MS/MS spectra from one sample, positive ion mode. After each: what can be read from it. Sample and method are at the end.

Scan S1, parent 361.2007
strong [> 25 %]: [191.107 [C12H15O2+ (loss of C9H14O3)],317.174 [C19H25O4+ (loss of C2H4O)],361.203 [C21H29O5+ precursor]]
medium [5–25 %]: [92.039,119.086 [C9H11+],151.075 [C9H11O2+],343.188]
What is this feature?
Ion formula C21H29O5+; adduct and structure open. It comes off at 3.0 min.

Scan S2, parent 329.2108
strong [> 25 %]: [159.117 [C12H15+ (loss of C9H14O3)],311.200 [C21H27O2+ (loss of H2O)],329.211 [C21H29O3+ precursor]]
medium [5–25 %]: [105.070 [C8H9+],145.101 [C11H13+ (loss of C10H16O3)],147.117 [C11H15+ (loss of C10H14O3)],173.132 [C13H17+ (loss of C8H12O3)],183.117 [C14H15+ (loss of C7H14O3)],253.195 [C19H25+ (loss of C2H4O3)],265.194 [C20H25+ (loss of CH2O2 + H2O)]]
What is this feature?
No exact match. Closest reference: a known compound, CC1(C(=O)O)CCCC2(C)C1CCC13CC(CCC21)C1(CO)OC31 ([M+H-H2O]+ 317.2111), shifted by +12.0000 (+C). That gives C21H29O3+. The link is tentative. It comes off at 3.4 min.

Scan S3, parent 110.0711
strong [> 25 %]: [67.055,83.061 [C4H7N2+ (loss of HCN)],93.045 [C5H5N2+ (loss of NH3)],110.071 [C5H8N3+ precursor]]
medium [5–25 %]: [56.050 [C3H6N+ (loss of C2H2N2)],81.070,87.004]
weak [≤ 5 %]: [55.055 [C4H7+ (loss of CHN3)],91.910,96.009]
Identity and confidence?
Ion formula C5H8N3+; adduct and structure open. It comes off at 3.7 min.

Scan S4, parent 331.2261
strong [> 25 %]: [135.117 [C10H15+ (loss of C11H16O3)],147.117 [C11H15+ (loss of C10H16O3)],159.117 [C12H15+ (loss of C9H16O3)],161.132 [C12H17+ (loss of C9H14O3)],175.148 [C13H19+ (loss of C8H12O3)],231.139 [C15H19O2+ (loss of C6H12O)],313.216 [C21H29O2+ (loss of H2O)],331.226 [C21H31O3+ precursor]]
medium [5–25 %]: [185.132 [C14H17+ (loss of C7H14O3)],267.210]
Best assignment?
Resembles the [M+H-H2O]+ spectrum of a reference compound (CC(CC(=O)O)C1CCC2C3CC(O)C4CC(O)CCC4(C)C3CCC12C, m/z 361.2737); the precursor differs by -C2H6. Ion formula C21H31O3+. Treat the relationship as a lead only. It comes off at 4.1 min.

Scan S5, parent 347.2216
strong [> 25 %]: [347.222 [C21H31O4+ precursor]]
medium [5–25 %]: [107.085 [C8H11+],109.101 [C8H13+],135.117 [C10H15+],149.133 [C11H17+ (loss of C10H14O4)],151.075 [C9H11O2+ (loss of C12H20O2)],159.117 [C12H15+ (loss of C9H16O4)],265.144 [C15H21O4+ (loss of C6H10)],311.199 [C21H27O2+ (loss of 2 H2O)],329.211 [C21H29O3+ (loss of H2O)]]
What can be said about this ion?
Ion formula C21H31O4+; adduct and structure open. Class: Steroids and steroid derivatives. It comes off at 4.4 min.

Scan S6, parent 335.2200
strong [> 25 %]: [91.054 [C7H7+],137.060 [C8H9O2+ (loss of C12H22O2)],163.075 [C10H11O2+ (loss of C10H20O2)],177.091 [C11H13O2+ (loss of C9H18O2)],317.211 [C20H29O3+ (loss of H2O)]]
medium [5–25 %]: [58.066,95.086 [C7H11+],119.086 [C9H11+]]
weak [≤ 5 %]: [274.805,280.305]
Identity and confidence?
Ion formula C20H31O4+; adduct and structure open. It comes off at 4.4 min.

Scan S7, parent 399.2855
strong [> 25 %]: [145.061 [C5H9N2O3+]]
medium [5–25 %]: [81.070 [C6H9+],95.086 [C7H11+],107.085 [C8H11+],116.034 [C4H6NO3+],131.926,133.101 [C10H13+],135.117 [C10H15+],198.008,298.144]
What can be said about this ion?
Ion formula C21H39N2O5+; adduct and structure open. Class: Carboxylic acids and derivatives. It comes off at 6.0 min.

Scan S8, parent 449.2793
strong [> 25 %]: [431.269 [C28H35N2O2+ (loss of H2O)]]
medium [5–25 %]: [188.106 [C12H14NO+],202.122 [C13H16NO+],216.139 [C14H18NO+],258.185 [C17H24NO+ (loss of C11H13NO2)],375.207 [C24H27N2O2+ (loss of C4H10O)],401.223 [C26H29N2O2+ (loss of C2H8O)],432.271,449.277 [C28H37N2O3+ precursor]]
weak [≤ 5 %]: [361.190 [C23H25N2O2+ (loss of C5H12O)]]
Best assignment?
Ion formula C28H37N2O3+; adduct and structure open. It comes off at 7.5 min.

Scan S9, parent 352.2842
strong [> 25 %]: [81.070 [C6H9+],95.086 [C7H11+],310.274 [C19H36NO2+ (loss of C2H2O)],352.285 [C21H38NO3+ precursor]]
medium [5–25 %]: [60.045 [C2H6NO+],67.054 [C5H7+],69.070 [C5H9+],100.112 [C6H14N+],109.101 [C8H13+],123.117 [C9H15+]]
Best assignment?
Ion formula C21H38NO3+; adduct and structure open. It comes off at 7.9 min.

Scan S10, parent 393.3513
strong [> 25 %]: [109.101 [C8H13+],393.352 [C29H45+ precursor]]
medium [5–25 %]: [95.086 [C7H11+],107.085 [C8H11+],121.101 [C9H13+],123.117 [C9H15+],163.148 [C12H19+],177.164 [C13H21+],201.163 [C15H21+ (loss of C14H24)],203.179 [C15H23+ (loss of C14H22)]]
Best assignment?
Ion formula C29H45+; adduct and structure open. It comes off at 7.9 min.

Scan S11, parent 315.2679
strong [> 25 %]: [203.179 [C15H23+ (loss of C7H12O)],243.211 [C18H27+ (loss of C4H8O)],297.257 [C22H33+ (loss of H2O)],315.269 [C22H35O+ precursor]]
medium [5–25 %]: [81.070 [C6H9+],95.086 [C7H11+],109.102 [C8H13+],159.117 [C12H15+ (loss of C10H20O)],161.132 [C12H17+ (loss of C10H18O)],187.148 [C14H19+ (loss of C8H16O)]]
Identity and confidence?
Ion formula C22H35O+; adduct and structure open. It comes off at 7.9 min.

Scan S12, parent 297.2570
strong [> 25 %]: [57.070 [C4H9+],69.070 [C5H9+],81.070 [C6H9+],83.086 [C6H11+],95.085 [C7H11+],97.101 [C7H13+],109.101 [C8H13+ (loss of C14H20)],121.101 [C9H13+ (loss of C13H20)],247.241 [C18H31+ (loss of C4H2)],297.257 [C22H33+ precursor]]
What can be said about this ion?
Ion formula C22H33+; adduct and structure open. This ion alone may not settle the call. It comes off at 8.0 min.

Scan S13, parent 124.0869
strong [> 25 %]: [124.087 [C6H10N3+ precursor]]
medium [5–25 %]: [83.061 [C4H7N2+ (loss of C2H3N)],84.045]
weak [≤ 5 %]: [84.056 [C3H6N3+ (loss of C3H4)],107.060 [C6H7N2+ (loss of NH3)],116.972]
What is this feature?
Ion formula C6H10N3+; adduct and structure open. Class: Diazines. It comes off at 9.3 min.

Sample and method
Source: Mus musculus
Mass spectrometer: Q Exactive
Setting: normal light:dark cycle
Strain: C57BL/6N
Method: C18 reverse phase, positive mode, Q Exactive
Material: feces
Latitude and longitude as deposited: 40.10 N, 107.25 W
Treatment: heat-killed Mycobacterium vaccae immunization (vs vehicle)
Social defeat: SD
Time: day 48
Dataset: ONR Primary - Stool
